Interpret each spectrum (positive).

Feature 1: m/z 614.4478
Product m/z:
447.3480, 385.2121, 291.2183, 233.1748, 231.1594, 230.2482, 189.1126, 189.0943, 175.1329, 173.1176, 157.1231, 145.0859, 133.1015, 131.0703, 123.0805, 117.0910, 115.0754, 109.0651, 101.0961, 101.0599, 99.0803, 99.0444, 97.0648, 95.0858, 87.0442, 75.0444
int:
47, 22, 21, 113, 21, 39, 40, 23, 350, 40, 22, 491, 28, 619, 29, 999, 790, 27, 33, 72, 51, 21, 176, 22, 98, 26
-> Ion C30H64NO11+, likely [M+NH4]+ of C30H60O11; structure open. Class: Organooxygen compounds. Retention time: 563 s.
Ranked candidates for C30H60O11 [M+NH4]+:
  CC(O)COC(C)COC(C)COC(C)COC(C)COC(C)COC(C)COC(C)COC(C)COCC1CO1 (in silico): 14%
  CC(CO)OCC(C)OCC(C)OCC(C)OCC(C)OCC(C)OCC(C)OCC(C)OCC(C)OCC1CO1 (in silico): 3%
  none of these: 83%
Annotated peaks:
  87.0442 C4H7O2+
  97.0648 C6H9O+
  99.0803 C6H11O+
  101.0599 C5H9O2+
  115.0754 C6H11O2+
  117.0910 C6H13O2+
  131.0703 C6H11O3+
  145.0859 C7H13O3+
  173.1176 C9H17O3+
  175.1329 C9H19O3+
  233.1748 C12H25O4+

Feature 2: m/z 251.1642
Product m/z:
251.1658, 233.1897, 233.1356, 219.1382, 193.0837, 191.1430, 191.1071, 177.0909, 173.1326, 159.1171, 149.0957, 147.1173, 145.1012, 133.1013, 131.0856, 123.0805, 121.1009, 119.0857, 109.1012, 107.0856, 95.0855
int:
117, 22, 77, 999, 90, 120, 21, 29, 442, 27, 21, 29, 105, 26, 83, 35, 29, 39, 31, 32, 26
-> Level 3: related to the [M+H]+ ion of Methyl jasmonate, CCC=CCC1C(=O)CCC1CC(=O)OC, with +C2H2 (+26.0157 Da). Ion C15H23O3+, neutral C15H22O3. The link is tentative. Retention time: 577 s.
Annotated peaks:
  95.0855 C7H11+ loss of C8H12O3
  107.0856 C8H11+ loss of C7H12O3
  109.1012 C8H13+ loss of C7H10O3
  119.0857 C9H11+ loss of C6H12O3
  121.1009 C9H13+ loss of C6H10O3
  123.0805 C8H11O+ loss of C7H12O2
  131.0856 C10H11+ loss of C5H12O3
  133.1013 C10H13+ loss of C5H10O3
  145.1012 C11H13+ loss of C4H10O3
  147.1173 C11H15+ loss of C4H8O3
  149.0957 C10H13O+ loss of C5H10O2
  159.1171 C12H15+ loss of C3H8O3
  173.1326 C13H17+ loss of C2H6O3
  177.0909 C11H13O2+ loss of C4H10O
  191.1071 C12H15O2+ loss of C3H8O
  191.1430 C13H19O+ loss of C2H4O2
  219.1382 C14H19O2+ loss of CH4O
  251.1658 C15H23O3+ precursor

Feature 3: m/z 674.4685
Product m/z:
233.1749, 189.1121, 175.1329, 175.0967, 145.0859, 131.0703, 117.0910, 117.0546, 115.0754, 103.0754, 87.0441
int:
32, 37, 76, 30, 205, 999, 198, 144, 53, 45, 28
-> Ion C32H68NO13+, likely [M+NH4]+ of C32H64O13; structure open. Retention time: 577 s.
Annotated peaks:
  103.0754 C5H11O2+
  115.0754 C6H11O2+
  117.0546 C5H9O3+
  117.0910 C6H13O2+
  131.0703 C6H11O3+
  145.0859 C7H13O3+
  175.1329 C9H19O3+

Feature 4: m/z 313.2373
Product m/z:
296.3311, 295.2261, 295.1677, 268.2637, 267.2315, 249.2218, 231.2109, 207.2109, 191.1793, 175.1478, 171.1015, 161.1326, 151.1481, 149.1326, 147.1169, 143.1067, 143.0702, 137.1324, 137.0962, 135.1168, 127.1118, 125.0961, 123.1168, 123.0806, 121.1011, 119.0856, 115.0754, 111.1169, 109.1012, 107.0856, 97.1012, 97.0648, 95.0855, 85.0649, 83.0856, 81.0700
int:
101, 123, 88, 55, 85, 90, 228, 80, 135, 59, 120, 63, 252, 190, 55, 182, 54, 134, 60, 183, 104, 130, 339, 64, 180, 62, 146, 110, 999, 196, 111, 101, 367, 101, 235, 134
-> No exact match. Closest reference: Nephrosteranic acid, CCCCCCCCCCCC1OC(=O)C(C)C1C(=O)O ([M+H]+ 299.2217), shifted by +14.0157 (+CH2). Ion C18H33O4+, neutral C18H32O4. Treat the relationship as a lead only. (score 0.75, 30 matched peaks). Retention time: 580 s.
Annotated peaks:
  81.0700 C6H9+
  83.0856 C6H11+
  95.0855 C7H11+
  97.0648 C6H9O+
  97.1012 C7H13+
  107.0856 C8H11+
  109.1012 C8H13+
  111.1169 C8H15+
  119.0856 C9H11+ loss of C9H22O4
  121.1011 C9H13+ loss of C9H20O4
  123.0806 C8H11O+ loss of C10H22O3
  123.1168 C9H15+ loss of C9H18O4
  125.0961 C8H13O+ loss of C10H20O3
  135.1168 C10H15+ loss of C8H18O4
  137.0962 C9H13O+ loss of C9H20O3
  137.1324 C10H17+ loss of C8H16O4
  147.1169 C11H15+ loss of C7H18O4
  149.1326 C11H17+ loss of C7H16O4
  151.1481 C11H19+ loss of C7H14O4
  161.1326 C12H17+ loss of C6H16O4
  191.1793 C14H23+ loss of C4H10O4
  207.2109 C15H27+ loss of C3H6O4
  231.2109 C17H27+ loss of CH6O4
  249.2218 C17H29O+ loss of CH2O2 + H2O
  295.2261 C18H31O3+ loss of H2O

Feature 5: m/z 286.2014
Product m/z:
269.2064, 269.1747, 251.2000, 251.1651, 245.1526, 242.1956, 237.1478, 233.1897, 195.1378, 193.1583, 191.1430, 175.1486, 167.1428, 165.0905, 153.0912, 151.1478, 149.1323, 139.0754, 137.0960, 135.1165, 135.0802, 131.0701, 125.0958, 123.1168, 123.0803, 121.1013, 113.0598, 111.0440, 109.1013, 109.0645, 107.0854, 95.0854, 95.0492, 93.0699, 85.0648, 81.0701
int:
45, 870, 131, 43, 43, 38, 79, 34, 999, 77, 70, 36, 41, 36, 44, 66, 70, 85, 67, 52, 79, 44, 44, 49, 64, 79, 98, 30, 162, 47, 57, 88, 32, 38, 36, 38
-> Ion formula C15H28NO4+; adduct and structure open. Retention time: 591 s.
Annotated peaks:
  95.0854 C7H11+ loss of C8H17NO4
  107.0854 C8H11+ loss of C7H17NO4
  109.0645 C7H9O+ loss of C8H19NO3
  109.1013 C8H13+ loss of C7H15NO4
  113.0598 C6H9O2+ loss of C9H19NO2
  121.1013 C9H13+ loss of C6H15NO4
  123.0803 C8H11O+ loss of C7H17NO3
  123.1168 C9H15+ loss of C6H13NO4
  125.0958 C8H13O+ loss of C7H15NO3
  131.0701 C6H11O3+ loss of C9H17NO
  135.0802 C9H11O+ loss of C6H17NO3
  135.1165 C10H15+ loss of C5H13NO4
  137.0960 C9H13O+ loss of C6H15NO3
  139.0754 C8H11O2+ loss of C7H17NO2
  149.1323 C11H17+ loss of C4H11NO4
  151.1478 C11H19+ loss of C4H9NO4
  153.0912 C9H13O2+ loss of C6H15NO2
  167.1428 C11H19O+ loss of C4H9NO3
  191.1430 C13H19O+ loss of C2H9NO3
  193.1583 C13H21O+ loss of C2H7NO3
  195.1378 C12H19O2+ loss of C3H9NO2
  237.1478 C14H21O3+ loss of CH7NO
  251.1651 C15H23O3+ loss of H2O + NH3
  269.1747 C15H25O4+ loss of NH3

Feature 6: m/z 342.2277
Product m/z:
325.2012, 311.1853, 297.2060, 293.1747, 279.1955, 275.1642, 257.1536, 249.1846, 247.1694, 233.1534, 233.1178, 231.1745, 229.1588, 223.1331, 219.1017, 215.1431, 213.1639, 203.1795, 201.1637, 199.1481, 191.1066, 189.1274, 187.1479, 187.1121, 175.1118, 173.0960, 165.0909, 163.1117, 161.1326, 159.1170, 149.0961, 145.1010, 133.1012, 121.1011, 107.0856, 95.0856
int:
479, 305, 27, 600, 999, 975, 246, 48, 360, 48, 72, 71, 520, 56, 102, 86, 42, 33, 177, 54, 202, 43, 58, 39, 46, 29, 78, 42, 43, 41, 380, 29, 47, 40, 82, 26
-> Ion C18H32NO5+, likely [M+NH4]+ of C18H28O5; structure open. Retention time: 601 s.
Annotated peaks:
  107.0856 C8H11+
  121.1011 C9H13+
  133.1012 C10H13+
  149.0961 C10H13O+ loss of C8H19NO4
  159.1170 C12H15+ loss of C6H17NO5
  161.1326 C12H17+ loss of C6H15NO5
  163.1117 C11H15O+ loss of C7H17NO4
  165.0909 C10H13O2+ loss of C8H19NO3
  175.1118 C12H15O+ loss of C6H17NO4
  187.1479 C14H19+ loss of C4H13NO5
  199.1481 C15H19+ loss of C3H13NO5
  201.1637 C15H21+ loss of C3H11NO5
  213.1639 C16H21+ loss of C2H11NO5
  215.1431 C15H19O+ loss of C3H13NO4
  223.1331 C13H19O3+ loss of C5H13NO2
  229.1588 C16H21O+ loss of C2H11NO4
  231.1745 C16H23O+ loss of C2H9NO4
  233.1534 C15H21O2+ loss of C3H11NO3
  247.1694 C16H23O2+ loss of C2H9NO3
  249.1846 C16H25O2+ loss of C2H7NO3
  257.1536 C17H21O2+ loss of CH11NO3
  275.1642 C17H23O3+ loss of CH9NO2
  279.1955 C17H27O3+ loss of CH5NO2
  293.1747 C17H25O4+ loss of CH7NO
  311.1853 C17H27O5+ loss of CH5N
  325.2012 C18H29O5+ loss of NH3

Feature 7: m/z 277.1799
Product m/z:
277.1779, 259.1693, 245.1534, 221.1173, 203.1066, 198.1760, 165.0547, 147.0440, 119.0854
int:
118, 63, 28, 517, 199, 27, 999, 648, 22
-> Ion formula C17H25O3+; adduct and structure open. Retention time: 603 s.
Annotated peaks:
  147.0440 C9H7O2+ loss of C8H18O
  165.0547 C9H9O3+ loss of C8H16
  203.1066 C13H15O2+ loss of C4H10O
  221.1173 C13H17O3+ loss of C4H8
  259.1693 C17H23O2+ loss of H2O
  277.1779 C17H25O3+ precursor

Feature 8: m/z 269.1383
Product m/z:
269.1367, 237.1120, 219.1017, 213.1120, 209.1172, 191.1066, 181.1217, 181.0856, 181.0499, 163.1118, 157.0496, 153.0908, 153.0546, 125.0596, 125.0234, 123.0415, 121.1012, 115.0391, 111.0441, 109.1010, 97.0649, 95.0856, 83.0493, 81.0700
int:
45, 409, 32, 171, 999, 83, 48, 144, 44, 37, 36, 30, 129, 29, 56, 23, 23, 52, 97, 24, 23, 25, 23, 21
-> Ion formula C14H21O5+; adduct and structure open. Retention time: 607 s.
Annotated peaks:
  111.0441 C6H7O2+ loss of C8H14O3
  115.0391 C5H7O3+ loss of C9H14O2
  125.0234 C6H5O3+ loss of C8H16O2
  153.0546 C8H9O3+ loss of C6H12O2
  181.0499 C9H9O4+ loss of C5H12O
  181.0856 C10H13O3+ loss of C4H8O2
  181.1217 C11H17O2+ loss of C3H4O3
  191.1066 C12H15O2+ loss of C2H6O3
  209.1172 C12H17O3+ loss of C2H4O2
  213.1120 C11H17O4+ loss of C3H4O
  237.1120 C13H17O4+ loss of CH4O
  269.1367 C14H21O5+ precursor

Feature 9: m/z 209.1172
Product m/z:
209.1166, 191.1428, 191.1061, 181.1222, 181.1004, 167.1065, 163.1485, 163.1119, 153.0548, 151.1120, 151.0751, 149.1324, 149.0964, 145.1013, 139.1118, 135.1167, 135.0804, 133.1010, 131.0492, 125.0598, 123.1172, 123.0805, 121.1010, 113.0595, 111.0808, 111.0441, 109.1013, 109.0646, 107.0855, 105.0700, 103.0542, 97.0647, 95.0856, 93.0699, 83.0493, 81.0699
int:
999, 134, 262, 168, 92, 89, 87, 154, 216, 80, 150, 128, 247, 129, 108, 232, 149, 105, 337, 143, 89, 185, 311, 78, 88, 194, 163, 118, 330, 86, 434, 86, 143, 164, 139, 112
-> Ion formula C12H17O3+; adduct and structure open. Retention time: 608 s.
Annotated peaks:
  81.0699 C6H9+ loss of C6H8O3
  83.0493 C5H7O+ loss of C7H10O2
  93.0699 C7H9+ loss of C5H8O3
  95.0856 C7H11+ loss of C5H6O3
  97.0647 C6H9O+ loss of C6H8O2
  103.0542 C8H7+ loss of C4H10O3
  105.0700 C8H9+ loss of C4H8O3
  107.0855 C8H11+ loss of C4H6O3
  109.0646 C7H9O+ loss of C5H8O2
  109.1013 C8H13+ loss of C4H4O3
  111.0441 C6H7O2+ loss of C6H10O
  111.0808 C7H11O+ loss of C5H6O2
  113.0595 C6H9O2+ loss of C6H8O
  121.1010 C9H13+ loss of C3H4O3
  123.0805 C8H11O+ loss of C4H6O2
  123.1172 C9H15+ loss of C3H2O3
  125.0598 C7H9O2+ loss of C5H8O
  131.0492 C9H7O+ loss of C3H10O2
  133.1010 C10H13+ loss of C2H4O3
  135.0804 C9H11O+ loss of C3H6O2
  135.1167 C10H15+ loss of C2H2O3
  139.1118 C9H15O+ loss of C3H2O2
  145.1013 C11H13+ loss of CH2O2 + H2O
  149.0964 C10H13O+ loss of C2H4O2
  151.0751 C9H11O2+ loss of C3H6O
  151.1120 C10H15O+ loss of C2H2O2
  153.0548 C8H9O3+ loss of C4H8
  163.1119 C11H15O+ loss of CH2O2
  167.1065 C10H15O2+ loss of C2H2O
  181.1222 C11H17O2+ loss of CO
  191.1061 C12H15O2+ loss of H2O
  209.1166 C12H17O3+ precursor

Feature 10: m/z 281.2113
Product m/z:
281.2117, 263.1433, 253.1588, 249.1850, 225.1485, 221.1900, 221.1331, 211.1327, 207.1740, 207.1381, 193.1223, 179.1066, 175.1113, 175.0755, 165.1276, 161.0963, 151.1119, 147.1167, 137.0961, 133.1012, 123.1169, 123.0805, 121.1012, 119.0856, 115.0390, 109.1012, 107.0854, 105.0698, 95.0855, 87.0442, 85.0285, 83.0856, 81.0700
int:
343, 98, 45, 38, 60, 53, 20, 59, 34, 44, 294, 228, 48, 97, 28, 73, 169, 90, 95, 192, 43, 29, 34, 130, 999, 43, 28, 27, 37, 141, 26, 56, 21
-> Ion formula C17H29O3+; adduct and structure open. Retention time: 617 s.
Annotated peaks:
  83.0856 C6H11+ loss of C11H18O3
  87.0442 C4H7O2+ loss of C13H22O
  109.1012 C8H13+ loss of C9H16O3
  115.0390 C5H7O3+ loss of C12H22
  119.0856 C9H11+ loss of C8H18O3
  123.1169 C9H15+ loss of C8H14O3
  133.1012 C10H13+ loss of C7H16O3
  137.0961 C9H13O+ loss of C8H16O2
  147.1167 C11H15+ loss of C6H14O3
  151.1119 C10H15O+ loss of C7H14O2
  179.1066 C11H15O2+ loss of C6H14O
  193.1223 C12H17O2+ loss of C5H12O
  207.1381 C13H19O2+ loss of C4H10O
  211.1327 C12H19O3+ loss of C5H10
  221.1900 C15H25O+ loss of C2H4O2
  225.1485 C13H21O3+ loss of C4H8
  281.2117 C17H29O3+ precursor

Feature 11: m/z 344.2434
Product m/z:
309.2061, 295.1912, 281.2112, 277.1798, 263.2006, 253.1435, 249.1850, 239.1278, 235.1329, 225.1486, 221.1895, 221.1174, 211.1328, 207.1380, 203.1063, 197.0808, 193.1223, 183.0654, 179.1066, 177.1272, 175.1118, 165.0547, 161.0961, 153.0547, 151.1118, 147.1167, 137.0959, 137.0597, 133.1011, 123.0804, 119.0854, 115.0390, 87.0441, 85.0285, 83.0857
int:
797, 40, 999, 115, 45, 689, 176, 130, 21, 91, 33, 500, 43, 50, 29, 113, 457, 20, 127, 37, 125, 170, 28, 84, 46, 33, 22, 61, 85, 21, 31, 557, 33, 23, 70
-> Ion C18H34NO5+, likely [M+NH4]+ of C18H30O5; structure open. Retention time: 617 s.
Annotated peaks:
  83.0857 C6H11+
  115.0390 C5H7O3+
  133.1011 C10H13+
  137.0597 C8H9O2+
  151.1118 C10H15O+ loss of C8H19NO4
  153.0547 C8H9O3+ loss of C10H25NO2
  165.0547 C9H9O3+ loss of C9H25NO2
  175.1118 C12H15O+ loss of C6H19NO4
  179.1066 C11H15O2+ loss of C7H19NO3
  211.1328 C12H19O3+ loss of C6H15NO2
  225.1486 C13H21O3+ loss of C5H13NO2
  249.1850 C16H25O2+ loss of C2H9NO3
  263.2006 C17H27O2+ loss of CH7NO3
  277.1798 C17H25O3+ loss of CH9NO2
  281.2112 C17H29O3+ loss of CH5NO2
  295.1912 C17H27O4+ loss of CH7NO
  309.2061 C18H29O4+ loss of H2O + NH3

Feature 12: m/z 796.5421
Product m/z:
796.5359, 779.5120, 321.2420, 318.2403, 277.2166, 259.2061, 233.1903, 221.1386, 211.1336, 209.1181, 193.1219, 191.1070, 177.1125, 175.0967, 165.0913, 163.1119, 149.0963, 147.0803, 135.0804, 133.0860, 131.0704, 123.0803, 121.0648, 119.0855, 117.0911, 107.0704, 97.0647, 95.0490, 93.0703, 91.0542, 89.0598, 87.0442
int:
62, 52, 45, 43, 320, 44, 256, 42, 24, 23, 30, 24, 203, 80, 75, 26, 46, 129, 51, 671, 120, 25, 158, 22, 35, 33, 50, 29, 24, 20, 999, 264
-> Ion C40H78NO14+, likely [M+NH4]+ of C40H74O14; structure open. Class: Benzene and substituted derivatives. Retention time: 618 s.
Ranked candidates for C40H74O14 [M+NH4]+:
  Triton X-100.13, CC(C)(C)CC(C)(C)c1ccc(OCCOCCOCCOCCOCCOCCOCCOCCOCCOCCOCCOCCOCCO)cc1: 48%
  CCCCCCCCc1ccc(OCCOCCOCCOCCOCCOCCOCCOCCOCCOCCOCCOCCOCCO)cc1: 15%
  none of these: 37%
Annotated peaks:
  87.0442 C4H7O2+
  89.0598 C4H9O2+
  97.0647 C6H9O+
  121.0648 C8H9O+
  131.0704 C6H11O3+
  133.0860 C6H13O3+
  135.0804 C9H11O+
  147.0803 C10H11O+
  149.0963 C10H13O+
  165.0913 C10H13O2+
  175.0967 C8H15O4+
  177.1125 C8H17O4+
  221.1386 C10H21O5+
  233.1903 C16H25O+
  259.2061 C18H27O+
  277.2166 C18H29O2+
  321.2420 C20H33O3+
  796.5359 C40H78NO14+ precursor

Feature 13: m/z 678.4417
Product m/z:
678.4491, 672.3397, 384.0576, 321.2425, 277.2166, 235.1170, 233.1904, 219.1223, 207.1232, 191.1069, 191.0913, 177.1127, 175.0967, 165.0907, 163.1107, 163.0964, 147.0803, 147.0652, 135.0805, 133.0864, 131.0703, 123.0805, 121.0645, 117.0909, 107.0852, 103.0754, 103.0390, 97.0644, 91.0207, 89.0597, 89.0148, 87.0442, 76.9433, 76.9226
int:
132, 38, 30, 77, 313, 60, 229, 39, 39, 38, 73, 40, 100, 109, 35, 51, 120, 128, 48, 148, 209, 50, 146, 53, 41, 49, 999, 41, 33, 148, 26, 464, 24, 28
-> Ion C34H64NO12+, likely [M+NH4]+ of C34H60O12; structure open. Retention time: 623 s.
Ranked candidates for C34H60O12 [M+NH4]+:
  CC(C)(C)CC(C)(C)c1ccc(OCCOCCOCCOCCOCCOCCOCCOCCOCCOCC(=O)O)cc1 (in silico): 13%
  CCCCCCCCc1ccc(OCCOCCOCCOCCOCCOCCOCCOCCOCCOCC(=O)O)cc1: 9%
  none of these: 78%
Annotated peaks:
  87.0442 C4H7O2+
  89.0597 C4H9O2+
  97.0644 C6H9O+
  103.0390 C4H7O3+
  103.0754 C5H11O2+
  107.0852 C8H11+
  117.0909 C6H13O2+
  121.0645 C8H9O+
  123.0805 C8H11O+
  131.0703 C6H11O3+
  133.0864 C6H13O3+
  135.0805 C9H11O+
  147.0652 C6H11O4+
  147.0803 C10H11O+
  163.0964 C7H15O4+
  165.0907 C10H13O2+
  175.0967 C8H15O4+
  177.1127 C8H17O4+
  191.0913 C8H15O5+
  233.1904 C16H25O+
  235.1170 C10H19O6+
  277.2166 C18H29O2+
  321.2425 C20H33O3+
  678.4491 C34H64NO12+ precursor

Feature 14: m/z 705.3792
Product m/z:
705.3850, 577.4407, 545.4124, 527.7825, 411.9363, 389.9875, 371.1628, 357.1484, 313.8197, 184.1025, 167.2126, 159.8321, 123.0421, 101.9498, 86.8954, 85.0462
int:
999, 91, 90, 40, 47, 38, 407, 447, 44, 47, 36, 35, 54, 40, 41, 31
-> Unknown. Retention time: 623 s.

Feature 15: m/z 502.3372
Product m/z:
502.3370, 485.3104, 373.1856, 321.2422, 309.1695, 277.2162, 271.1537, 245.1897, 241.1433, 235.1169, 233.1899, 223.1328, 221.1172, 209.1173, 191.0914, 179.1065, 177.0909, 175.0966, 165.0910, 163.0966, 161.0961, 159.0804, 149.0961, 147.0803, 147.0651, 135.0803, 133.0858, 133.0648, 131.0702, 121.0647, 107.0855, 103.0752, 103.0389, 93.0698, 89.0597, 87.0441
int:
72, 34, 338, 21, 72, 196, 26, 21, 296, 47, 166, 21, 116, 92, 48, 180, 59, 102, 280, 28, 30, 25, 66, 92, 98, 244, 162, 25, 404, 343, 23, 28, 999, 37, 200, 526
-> Ion formula C26H48NO8+; adduct and structure open. Retention time: 623 s.
Annotated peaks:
  87.0441 C4H7O2+
  89.0597 C4H9O2+
  103.0389 C4H7O3+
  121.0647 C8H9O+
  131.0702 C6H11O3+
  133.0858 C6H13O3+
  135.0803 C9H11O+
  147.0651 C6H11O4+
  147.0803 C10H11O+
  149.0961 C10H13O+
  165.0910 C10H13O2+
  175.0966 C8H15O4+
  177.0909 C11H13O2+
  179.1065 C11H15O2+
  191.0914 C8H15O5+
  209.1173 C12H17O3+
  221.1172 C13H17O3+
  233.1899 C16H25O+
  235.1169 C10H19O6+
  241.1433 C13H21O4+
  277.2162 C18H29O2+
  373.1856 C18H29O8+ loss of C8H19N
  502.3370 C26H48NO8+ precursor

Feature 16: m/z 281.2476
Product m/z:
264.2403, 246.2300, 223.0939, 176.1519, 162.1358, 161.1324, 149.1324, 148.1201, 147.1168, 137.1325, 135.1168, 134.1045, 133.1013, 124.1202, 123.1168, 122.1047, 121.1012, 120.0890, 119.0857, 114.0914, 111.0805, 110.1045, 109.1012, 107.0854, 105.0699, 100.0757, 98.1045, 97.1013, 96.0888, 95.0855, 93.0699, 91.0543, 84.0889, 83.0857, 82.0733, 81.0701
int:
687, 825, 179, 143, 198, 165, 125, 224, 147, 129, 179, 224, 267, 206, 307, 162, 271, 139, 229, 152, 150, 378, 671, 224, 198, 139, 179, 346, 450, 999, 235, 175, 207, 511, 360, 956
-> Ion formula C18H33O2+; adduct and structure open. Retention time: 633 s.
Annotated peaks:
  81.0701 C6H9+
  83.0857 C6H11+ loss of C12H22O2
  91.0543 C7H7+ loss of C11H26O2
  93.0699 C7H9+ loss of C11H24O2
  95.0855 C7H11+ loss of C11H22O2
  97.1013 C7H13+ loss of C11H20O2
  105.0699 C8H9+ loss of C10H24O2
  107.0854 C8H11+ loss of C10H22O2
  109.1012 C8H13+ loss of C10H20O2
  111.0805 C7H11O+ loss of C11H22O
  119.0857 C9H11+ loss of C9H22O2
  121.1012 C9H13+ loss of C9H20O2
  123.1168 C9H15+ loss of C9H18O2
  133.1013 C10H13+ loss of C8H20O2
  135.1168 C10H15+ loss of C8H18O2
  137.1325 C10H17+ loss of C8H16O2
  147.1168 C11H15+ loss of C7H18O2
  149.1324 C11H17+ loss of C7H16O2

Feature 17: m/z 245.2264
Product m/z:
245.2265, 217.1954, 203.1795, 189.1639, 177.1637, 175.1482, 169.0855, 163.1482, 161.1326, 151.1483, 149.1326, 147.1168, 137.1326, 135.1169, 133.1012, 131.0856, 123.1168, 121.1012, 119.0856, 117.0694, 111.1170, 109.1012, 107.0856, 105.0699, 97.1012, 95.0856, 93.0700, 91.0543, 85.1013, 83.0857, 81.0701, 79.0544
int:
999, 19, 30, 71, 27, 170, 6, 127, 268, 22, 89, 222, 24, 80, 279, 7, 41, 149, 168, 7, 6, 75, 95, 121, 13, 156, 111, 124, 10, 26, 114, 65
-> Ion formula C18H29+; adduct and structure open. Retention time: 639 s.
Annotated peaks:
  79.0544 C6H7+ loss of C12H22
  81.0701 C6H9+ loss of C12H20
  83.0857 C6H11+ loss of C12H18
  91.0543 C7H7+ loss of C11H22
  93.0700 C7H9+ loss of C11H20
  95.0856 C7H11+ loss of C11H18
  97.1012 C7H13+ loss of C11H16
  105.0699 C8H9+ loss of C10H20
  107.0856 C8H11+ loss of C10H18
  109.1012 C8H13+ loss of C10H16
  119.0856 C9H11+ loss of C9H18
  121.1012 C9H13+ loss of C9H16
  123.1168 C9H15+ loss of C9H14
  133.1012 C10H13+ loss of C8H16
  135.1169 C10H15+ loss of C8H14
  137.1326 C10H17+ loss of C8H12
  147.1168 C11H15+ loss of C7H14
  149.1326 C11H17+ loss of C7H12
  151.1483 C11H19+ loss of C7H10
  161.1326 C12H17+ loss of C6H12
  163.1482 C12H19+ loss of C6H10
  175.1482 C13H19+ loss of C5H10
  177.1637 C13H21+ loss of C5H8
  189.1639 C14H21+ loss of C4H8
  203.1795 C15H23+ loss of C3H6
  217.1954 C16H25+ loss of C2H4
  245.2265 C18H29+ precursor

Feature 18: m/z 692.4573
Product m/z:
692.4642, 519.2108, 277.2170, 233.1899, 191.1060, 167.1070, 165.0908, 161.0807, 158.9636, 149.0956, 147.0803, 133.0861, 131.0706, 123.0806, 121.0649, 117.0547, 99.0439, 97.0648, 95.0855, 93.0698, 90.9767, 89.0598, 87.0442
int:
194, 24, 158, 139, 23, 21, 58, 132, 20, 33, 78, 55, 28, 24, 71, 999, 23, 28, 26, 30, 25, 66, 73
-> Ion C35H66NO12+, likely [M+NH4]+ of C35H62O12; structure open. Class: Benzene and substituted derivatives. Retention time: 640 s.
Ranked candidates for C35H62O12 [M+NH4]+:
  COC(=O)COCCOCCOCCOCCOCCOCCOCCOCCOCCOc1ccc(C(C)(C)CC(C)(C)C)cc1 (in silico): 20%
  CCCCCCCCc1ccc(OCCOCCOCCOCCOCCOCCOCCOCCOCCOCC(=O)OC)cc1: 6%
  none of these: 74%
Annotated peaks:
  87.0442 C4H7O2+
  89.0598 C4H9O2+
  117.0547 C5H9O3+
  121.0649 C8H9O+
  133.0861 C6H13O3+
  147.0803 C10H11O+
  161.0807 C7H13O4+
  165.0908 C10H13O2+
  233.1899 C16H25O+
  277.2170 C18H29O2+
  692.4642 C35H66NO12+ precursor

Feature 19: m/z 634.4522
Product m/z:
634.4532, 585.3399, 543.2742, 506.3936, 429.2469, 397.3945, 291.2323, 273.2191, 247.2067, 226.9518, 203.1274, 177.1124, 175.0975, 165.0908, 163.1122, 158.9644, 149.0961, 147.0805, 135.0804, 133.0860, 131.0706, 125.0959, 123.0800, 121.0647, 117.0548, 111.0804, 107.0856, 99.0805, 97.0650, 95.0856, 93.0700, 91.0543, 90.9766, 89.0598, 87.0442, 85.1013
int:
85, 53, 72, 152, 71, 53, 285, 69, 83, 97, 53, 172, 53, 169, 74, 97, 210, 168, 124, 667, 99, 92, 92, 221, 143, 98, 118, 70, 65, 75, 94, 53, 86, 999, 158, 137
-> Tentative: Nonoxynol-9 (C33H60O10, [M+NH4]+), CCCCCCCCCc1ccc(OCCOCCOCCOCCOCCOCCOCCOCCOCCO)cc1, or a close isomer. Belongs to Benzenoids / Phenol ethers. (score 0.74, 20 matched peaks). Retention time: 641 s.
Annotated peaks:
  85.1013 C6H13+
  87.0442 C4H7O2+
  89.0598 C4H9O2+
  91.0543 C7H7+
  93.0700 C7H9+
  121.0647 C8H9O+
  131.0706 C6H11O3+
  133.0860 C6H13O3+
  135.0804 C9H11O+
  147.0805 C10H11O+
  149.0961 C10H13O+
  163.1122 C11H15O+
  165.0908 C10H13O2+
  175.0975 C8H15O4+
  177.1124 C8H17O4+
  247.2067 C17H27O+
  291.2323 C19H31O2+
  634.4532 C33H64NO10+ precursor

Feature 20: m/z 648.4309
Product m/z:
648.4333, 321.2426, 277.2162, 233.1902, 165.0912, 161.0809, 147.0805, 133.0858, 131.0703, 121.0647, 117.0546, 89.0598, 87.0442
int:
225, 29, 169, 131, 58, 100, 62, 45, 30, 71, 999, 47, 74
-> Ion C33H62NO11+, likely [M+NH4]+ of C33H58O11; structure open. Class: Benzene and substituted derivatives. Retention time: 641 s.
Ranked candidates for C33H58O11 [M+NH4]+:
  COC(=O)COCCOCCOCCOCCOCCOCCOCCOCCOc1ccc(C(C)(C)CC(C)(C)C)cc1 (in silico): 19%
  CCCCCCCCc1ccc(OCCOCCOCCOCCOCCOCCOCCOCCOCC(=O)OC)cc1: 4%
  none of these: 77%
Annotated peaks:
  87.0442 C4H7O2+
  89.0598 C4H9O2+
  117.0546 C5H9O3+
  121.0647 C8H9O+
  133.0858 C6H13O3+
  147.0805 C10H11O+
  161.0809 C7H13O4+
  165.0912 C10H13O2+
  233.1902 C16H25O+
  277.2162 C18H29O2+
  648.4333 C33H62NO11+ precursor

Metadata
Source given for the study: environmental samples
Acquired on: Q Exactive
Material: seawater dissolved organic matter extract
Setting: dark incubation experiment
Extract: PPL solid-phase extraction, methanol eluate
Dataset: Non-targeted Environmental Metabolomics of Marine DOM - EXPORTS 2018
